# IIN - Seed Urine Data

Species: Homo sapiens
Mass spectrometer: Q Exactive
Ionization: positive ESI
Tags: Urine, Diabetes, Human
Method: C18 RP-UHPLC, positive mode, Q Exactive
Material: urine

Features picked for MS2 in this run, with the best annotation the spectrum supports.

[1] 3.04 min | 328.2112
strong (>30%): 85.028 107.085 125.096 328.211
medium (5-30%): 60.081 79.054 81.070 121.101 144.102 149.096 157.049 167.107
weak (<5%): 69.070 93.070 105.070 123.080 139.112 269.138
Lipid: CAR 10:2;O (C17H29NO5, [M+H]+).
Peak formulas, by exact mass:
  m/z 60.081 C3H10N+
  m/z 69.070 C5H9+
  m/z 79.054 C6H7+
  m/z 81.070 C6H9+
  m/z 85.028 C4H5O2+
  m/z 93.070 C7H9+
  m/z 105.070 C8H9+
  m/z 107.085 C8H11+
  m/z 121.101 C9H13+
  m/z 123.080 C8H11O+
  m/z 125.096 C8H13O+
  m/z 139.112 C9H15O+ loss of C8H15NO4
  m/z 144.102 C7H14NO2+ loss of C10H16O3
  m/z 149.096 C10H13O+ loss of C7H17NO4
  m/z 157.049 C7H9O4+ loss of C10H21NO
  m/z 167.107 C10H15O2+ loss of C7H15NO3
  m/z 269.138 C14H21O5+ loss of C3H9N
  m/z 328.211 C17H30NO5+ (precursor)

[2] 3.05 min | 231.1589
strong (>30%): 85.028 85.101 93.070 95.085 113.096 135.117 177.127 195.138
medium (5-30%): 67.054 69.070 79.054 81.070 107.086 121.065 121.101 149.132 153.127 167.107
Likely formula C12H22O4 ([M+H]+, ion C12H23O4+). Estimated probability 0.98.
Peak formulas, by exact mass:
  m/z 67.054 C5H7+ loss of C7H16O4
  m/z 69.070 C5H9+ loss of C7H14O4
  m/z 79.054 C6H7+ loss of C6H16O4
  m/z 81.070 C6H9+ loss of C6H14O4
  m/z 85.028 C4H5O2+ loss of C8H18O2
  m/z 85.101 C6H13+ loss of C6H10O4
  m/z 93.070 C7H9+ loss of C5H14O4
  m/z 95.085 C7H11+ loss of C5H12O4
  m/z 107.086 C8H11+ loss of C4H12O4
  m/z 113.096 C7H13O+ loss of C5H10O3
  m/z 121.065 C8H9O+ loss of C4H14O3
  m/z 121.101 C9H13+ loss of C3H10O4
  m/z 135.117 C10H15+ loss of C2H8O4
  m/z 149.132 C11H17+ loss of CH6O4
  m/z 153.127 C10H17O+ loss of C2H6O3
  m/z 167.107 C10H15O2+ loss of C2H8O2
  m/z 177.127 C12H17O+ loss of 3 H2O
  m/z 195.138 C12H19O2+ loss of 2 H2O

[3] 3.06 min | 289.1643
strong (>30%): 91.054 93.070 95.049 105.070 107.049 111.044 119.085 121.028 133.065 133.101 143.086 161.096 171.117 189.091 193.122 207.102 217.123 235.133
Likely formula C14H24O6 ([M+H]+, ion C14H25O6+). Estimated probability 0.92.
Peak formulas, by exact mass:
  m/z 91.054 C7H7+ loss of C7H18O6
  m/z 93.070 C7H9+ loss of C7H16O6
  m/z 95.049 C6H7O+ loss of C8H18O5
  m/z 105.070 C8H9+ loss of C6H16O6
  m/z 107.049 C7H7O+ loss of C7H18O5
  m/z 111.044 C6H7O2+ loss of C8H18O4
  m/z 119.085 C9H11+ loss of C5H14O6
  m/z 121.028 C7H5O2+ loss of C7H20O4
  m/z 133.065 C9H9O+ loss of C5H16O5
  m/z 133.101 C10H13+ loss of C4H12O6
  m/z 143.086 C11H11+ loss of C3H14O6
  m/z 161.096 C11H13O+ loss of C3H12O5
  m/z 171.117 C13H15+ loss of CH10O6
  m/z 189.091 C12H13O2+ loss of C2H12O4
  m/z 193.122 C12H17O2+ loss of C2H8O4
  m/z 207.102 C12H15O3+ loss of C2H10O3
  m/z 217.123 C14H17O2+ loss of H8O4
  m/z 235.133 C14H19O3+ loss of 3 H2O

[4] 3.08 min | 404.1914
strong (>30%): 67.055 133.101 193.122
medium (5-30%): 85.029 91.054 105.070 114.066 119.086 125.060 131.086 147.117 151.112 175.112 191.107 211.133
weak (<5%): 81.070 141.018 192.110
Likely formula C18H26O9 ([M+NH4]+, ion C18H30NO9+). Estimated probability 0.98.
Peak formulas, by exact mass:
  m/z 67.055 C5H7+
  m/z 81.070 C6H9+
  m/z 85.029 C4H5O2+
  m/z 91.054 C7H7+
  m/z 105.070 C8H9+
  m/z 119.086 C9H11+
  m/z 125.060 C7H9O2+
  m/z 131.086 C10H11+
  m/z 133.101 C10H13+
  m/z 141.018 C6H5O4+
  m/z 147.117 C11H15+
  m/z 151.112 C10H15O+
  m/z 175.112 C12H15O+
  m/z 191.107 C12H15O2+
  m/z 193.122 C12H17O2+
  m/z 211.133 C12H19O3+ loss of C6H11NO6

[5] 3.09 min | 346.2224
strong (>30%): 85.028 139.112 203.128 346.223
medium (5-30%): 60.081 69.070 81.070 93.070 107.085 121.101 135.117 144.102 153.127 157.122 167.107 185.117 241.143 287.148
Level 3: CAR 10:1;O2 | C17H31NO6 | [M+H]+. The places of the oxygens and of any double bond are not determined.
Peak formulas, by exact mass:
  m/z 60.081 C3H10N+
  m/z 69.070 C5H9+
  m/z 81.070 C6H9+
  m/z 85.028 C4H5O2+
  m/z 93.070 C7H9+
  m/z 107.085 C8H11+
  m/z 121.101 C9H13+
  m/z 135.117 C10H15+
  m/z 139.112 C9H15O+
  m/z 144.102 C7H14NO2+
  m/z 153.127 C10H17O+ loss of C7H15NO5
  m/z 157.122 C9H17O2+ loss of C8H15NO4
  m/z 167.107 C10H15O2+ loss of C7H17NO4
  m/z 185.117 C10H17O3+ loss of C7H15NO3
  m/z 203.128 C10H19O4+ loss of C7H13NO2
  m/z 241.143 C13H21O4+ loss of C4H11NO2
  m/z 287.148 C14H23O6+ loss of C3H9N
  m/z 346.223 C17H32NO6+ (precursor)
